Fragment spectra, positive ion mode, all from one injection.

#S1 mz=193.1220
[99.0443]=15 C5H7O2+ loss of C7H10, [105.0702]=32 C8H9+ loss of C4H8O2, [119.0857]=68 C9H11+ loss of C3H6O2, [133.1013]=100 C10H13+ loss of C2H4O2, [135.0441]=41 C8H7O2+ loss of C4H10, [147.1167]=77 C11H15+ loss of CH2O2, [175.1116]=21 C12H15O+ loss of H2O, [178.0773]=28, [179.0851]=17, [193.1218]=24 C12H17O2+ (precursor)
Which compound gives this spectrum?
The ion is C12H17O2+. (p = 1.00). tR 4.6 min.
Candidates for C12H18O3 [M+H-H2O]+, with the chance of each: Polisin B, CC1=CCC(C2(C)CCC(=O)O2)CC1O (0.09) | Jasmonic acid, CCC=CCC1C(=O)CCC1CC(=O)O (0.03) | other (0.88)

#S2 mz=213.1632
[93.0703]=5 C7H9+, [95.0859]=6 C7H11+, [105.0702]=9 C8H9+, [119.0857]=11 C9H11+ loss of C7H10, [143.0854]=8 C11H11+ loss of C5H10, [145.1010]=7 C11H13+ loss of C5H8, [157.1011]=18 C12H13+ loss of C4H8, [171.1167]=14 C13H15+ loss of C3H6, [185.1325]=5 C14H17+ loss of C2H4, [213.1637]=100 C16H21+ (precursor)
Which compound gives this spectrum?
The ion is C16H21+. (p = 1.00). tR 4.9 min.

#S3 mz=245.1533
[81.0703]=11 C6H9+, [109.0649]=5 C7H9O+, [137.0960]=7 C9H13O+, [149.0961]=100 C10H13O+ loss of C6H8O, [150.0996]=5, [165.0906]=5 C10H13O2+ loss of C6H8, [201.1273]=12 C14H17O+ loss of C2H4O, [223.1173]=4, [227.1423]=16 C16H19O+ loss of H2O, [245.1531]=18 C16H21O2+ (precursor)
What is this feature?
The ion is C16H21O2+. Likely class: Benzopyrans. (p = 1.00). tR 4.8 min.

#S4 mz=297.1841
[95.0859]=7 C7H11+, [169.1011]=38 C13H13+, [181.1004]=7 C14H13+, [183.1164]=12 C14H15+, [196.1246]=48 C15H16+•, [197.1326]=20 C15H17+, [251.1795]=8 C19H23+ loss of CH2O2, [261.1632]=23 C20H21+ loss of 2 H2O, [279.1750]=18 C20H23O+ loss of H2O, [297.1846]=100 C20H25O2+ (precursor)
What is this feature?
The ion is C20H25O2+. (p = 0.98). tR 4.6 min.

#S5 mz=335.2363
[95.0859]=9 C7H11+, [183.1167]=11 C14H15+, [209.1323]=89 C16H17+, [223.1481]=9 C17H19+, [227.1427]=53 C16H19O+, [235.1478]=18 C18H19+, [253.1583]=21 C18H21O+ loss of C6H10, [291.2099]=9 C22H27+ loss of C2H4O, [317.2260]=60 C24H29+ loss of H2O, [335.2365]=100 C24H31O+ (precursor)
What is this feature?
Best ion formula, uncertain: C24H31O+. (p = 0.85). tR 4.7 min.

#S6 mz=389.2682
[81.0704]=27 C6H9+, [95.0860]=28 C7H11+, [145.1012]=24 C11H13+, [147.1168]=30 C11H15+, [159.1167]=25 C12H15+, [175.1117]=26 C12H15O+, [335.2362]=66 C24H31O+ loss of 3 H2O, [353.2470]=94 C24H33O2+ loss of 2 H2O, [371.2574]=100 C24H35O3+ loss of H2O, [389.2676]=79 C24H37O4+ (precursor)
Identity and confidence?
The ion is C24H37O4+. (p = 1.00). tR 4.8 min.
Candidates, with the chance of each: CC(CCC(=O)O)C1CCC2C3C(=O)C(O)C4CC(O)CCC4(C)C3CCC12C as [M+H-H2O]+ (0.30) | 9(11),(5beta)-Cholenic acid-3alpha-ol-12-one, CC(CCC(=O)O)C1CCC2C3CCC4CC(O)CCC4(C)C3=CC(=O)C12C as [M+H]+ (0.07) | 3beta-Hydroxy-11-oxo-5beta-chol-8-en-24-oic Acid, CC(CCC(=O)O)C1CCC2C3=C(C(=O)CC21C)C1(C)CCC(O)CC1CC3 as [M+H]+ (0.05) | 3,6-Diketocholanic acid, CC(CCC(=O)O)C1CCC2C3CC(=O)C4CC(=O)CCC4(C)C3CCC12C as [M+H]+ (0.04) | other (0.54)

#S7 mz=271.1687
[143.0855]=100 C11H11+, [169.1009]=10 C13H13+, [170.1089]=25 C13H14+•, [171.1167]=19 C13H15+, [193.1010]=14 C15H13+ loss of C3H10O2, [209.1323]=12 C16H17+ loss of C2H6O2, [235.1479]=98 C18H19+ loss of 2 H2O, [236.1514]=9, [253.1584]=37 C18H21O+ loss of H2O, [271.1679]=27 C18H23O2+ (precursor)
Best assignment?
The ion is C18H23O2+. (p = 0.99). tR 4.6 min.

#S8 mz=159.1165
[91.0547]=2 C7H7+ loss of C5H8, [105.0702]=5 C8H9+ loss of C4H6, [117.0701]=9 C9H9+ loss of C3H6, [119.0856]=3 C9H11+ loss of C3H4, [129.0699]=2 C10H9+ loss of C2H6, [131.0856]=16 C10H11+ loss of C2H4, [143.0856]=2 C11H11+ loss of CH4, [144.0934]=11 C11H12+•, [157.1011]=2, [159.1168]=100 C12H15+ (precursor)
Which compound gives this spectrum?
The ion is C12H15+. (p = 1.00). tR 4.9 min.

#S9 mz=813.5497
[235.1480]=14 C18H19+, [245.1532]=15 C16H21O2+, [253.1584]=17 C18H21O+, [271.1687]=29 C18H23O2+, [317.2261]=19 C24H29+, [335.2366]=51 C24H31O+, [353.2471]=100 C24H33O2+, [354.2506]=10, [371.2576]=43 C24H35O3+, [389.2682]=26 C24H37O4+
What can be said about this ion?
The ion is C48H77O10+. Likely class: Steroids and steroid derivatives. (p = 1.00). tR 4.6 min.
Candidates for C24H38O5 [2M+H]+, with the chance of each: 3-alpha-7-beta-12-keto, CC(CCC(=O)O)C1CCC2C3C(O)CC4CC(O)CCC4(C)C3CC(=O)C12C (0.30) | other (0.70)

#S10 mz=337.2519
[85.0653]=6 C5H9O+, [171.1165]=5 C13H15+, [183.1167]=8 C14H15+, [209.1322]=100 C16H17+, [210.1355]=7, [223.1477]=7 C17H19+, [227.1427]=49 C16H19O+, [319.2415]=57 C24H31+ loss of H2O, [320.2449]=6, [337.2520]=57 C24H33O+ (precursor)
What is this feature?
Best ion formula, uncertain: C24H33O+. (p = 0.84). tR 4.9 min.

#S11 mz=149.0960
[79.0547]=4 C6H7+ loss of C4H6O, [91.0544]=4 C7H7+ loss of C3H6O, [93.0704]=15 C7H9+ loss of C3H4O, [105.0702]=5 C8H9+ loss of C2H4O, [107.0858]=5 C8H11+ loss of C2H2O, [121.0287]=5, [121.1011]=16 C9H13+ loss of CO, [125.9607]=2, [130.0287]=4, [149.0960]=100 C10H13O+ (precursor)
What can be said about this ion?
The ion is C10H13O+. May be an in-source fragment. (p = 1.00). tR 4.8 min.

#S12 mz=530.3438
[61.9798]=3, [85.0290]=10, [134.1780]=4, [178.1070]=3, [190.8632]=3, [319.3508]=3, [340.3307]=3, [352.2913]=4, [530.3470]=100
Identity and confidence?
No annotation. tR 4.7 min.

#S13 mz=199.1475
[91.0546]=2 C7H7+, [93.0702]=3 C7H9+, [105.0701]=5 C8H9+ loss of C7H10, [119.0857]=3 C9H11+ loss of C6H8, [129.0697]=3 C10H9+ loss of C5H10, [131.0853]=3 C10H11+ loss of C5H8, [143.0854]=16 C11H11+ loss of C4H8, [157.1011]=21 C12H13+ loss of C3H6, [171.1169]=5 C13H15+ loss of C2H4, [199.1480]=100 C15H19+ (precursor)
What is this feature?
The ion is C15H19+. (p = 1.00). tR 4.7 min.

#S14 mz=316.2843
[69.0706]=12 C5H9+, [81.0705]=13 C6H9+, [83.0864]=9 C6H11+, [95.0859]=11 C7H11+, [109.1016]=10 C8H13+, [252.2685]=90 C17H34N+ loss of CH2O2 + H2O, [270.2788]=100 C17H36NO+ loss of CH2O2, [271.2807]=9, [298.2750]=33 C18H36NO2+ loss of H2O, [316.2857]=43 C18H38NO3+ (precursor)
What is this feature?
C18H38NO3+; most likely C18H37NO3 as [M+H]+. No structure assigned. (p = 0.99). tR 4.8 min.
Candidates for C18H37NO3 [M+H]+, with the chance of each: 2-amino-3-hydroxyoctadecanoic acid, CCCCCCCCCCCCCCCC(O)C(N)C(=O)O (0.30) | 2-amino-18-hydroxyoctadecanoic acid, NC(CCCCCCCCCCCCCCCCO)C(=O)O (0.11) | 2-amino-12-hydroxyoctadecanoic acid, CCCCCCC(O)CCCCCCCCCC(N)C(=O)O (0.06) | other (0.53)

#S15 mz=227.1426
[143.0855]=9 C11H11+ loss of C5H8O, [157.1012]=24 C12H13+ loss of C4H6O, [171.1169]=9 C13H15+ loss of C3H4O, [183.1168]=18 C14H15+ loss of C2H4O, [185.0961]=9 C13H13O+ loss of C3H6, [185.1322]=12 C14H17+ loss of C2H2O, [194.1091]=10 C15H14+•, [199.1481]=17 C15H19+ loss of CO, [209.1324]=45 C16H17+ loss of H2O, [227.1430]=100 C16H19O+ (precursor)
Annotation?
The ion is C16H19O+. (p = 1.00). tR 4.6 min.

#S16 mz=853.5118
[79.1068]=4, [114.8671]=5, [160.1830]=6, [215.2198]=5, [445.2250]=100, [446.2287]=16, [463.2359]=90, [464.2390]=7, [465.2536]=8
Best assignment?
Not annotated. tR 4.9 min.

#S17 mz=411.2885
[81.0704]=22 C6H9+, [95.0859]=19 C7H11+, [109.1014]=14 C8H13+, [113.0964]=21 C7H13O+, [145.1012]=21 C11H13+, [157.1015]=14 C12H13+, [159.1171]=26 C12H15+, [253.1944]=17 C19H25+, [357.2430]=15 C23H33O3+ loss of C4H6, [411.2889]=100 C27H39O3+ (precursor)
Annotation?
The ion is C27H39O3+. (p = 1.00). tR 4.7 min.

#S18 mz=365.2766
[85.0288]=7 C4H5O2+, [95.0860]=7 C7H11+, [126.0526]=58 C4H9NNaO2+, [240.2326]=28 C15H30NO+, [262.2135]=45 C15H29NNaO+, [307.2718]=54 C17H36N2NaO+ loss of C2H2O2, [343.1570]=8, [347.2767]=18, [361.1676]=7, [365.2774]=100 C19H38N2NaO3+ (precursor)
What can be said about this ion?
[M+Na]+ of C19H38N2O3: Lauramidopropyl betaine, CCCCCCCCCCCC(=O)NCCC[N+](C)(C)CC(=O)[O-], or an isomer much like it. Likely class: Carboxylic acids and derivatives. (p = 0.90). tR 4.9 min.
Candidates for C19H38N2O3 [M+Na]+, with the chance of each: Lauramidopropyl betaine, CCCCCCCCCCCC(=O)NCCC[N+](C)(C)CC(=O)[O-] (0.90) | other (0.10)

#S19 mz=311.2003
[183.1168]=22 C14H15+, [195.1168]=12 C15H15+, [209.1326]=7 C16H17+, [210.1402]=79 C16H18+•, [211.1467]=13, [249.1632]=3 C19H21+ loss of C2H6O2, [275.1791]=18 C21H23+ loss of 2 H2O, [293.1896]=6 C21H25O+ loss of H2O, [311.2005]=100 C21H27O2+ (precursor)
Best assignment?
Best ion formula, uncertain: C21H27O2+. (p = 0.77). tR 4.6 min.

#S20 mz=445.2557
[75.0269]=13, [81.0704]=9 C6H9+, [95.0858]=11 C7H11+, [107.0859]=9 C8H11+, [159.1169]=10 C12H15+, [165.0905]=10 C10H13O2+, [315.3438]=9, [427.2439]=100 C24H36NaO5+ loss of H2O, [427.3265]=9, [445.2559]=69 C24H38NaO6+ (precursor)
What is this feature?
The ion is C24H38NaO6+. (p = 0.94). tR 4.8 min.

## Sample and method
Source: Rattus norvegicus
Acquired on: Q Exactive
This injection: latitude and longitude as deposited: 42.06 N, 87.67 W; method: C18 reverse phase, positive mode, Q Exactive; time: time point 3; strain: Sprague Dawley; material: feces; sleep: sleep deprivation; extract: methanol-water methanol-water (1:1); treatment: prebiotic diet (GOS and polydextrose)
Data set: ONR Primary - Stool and Plasma
Repository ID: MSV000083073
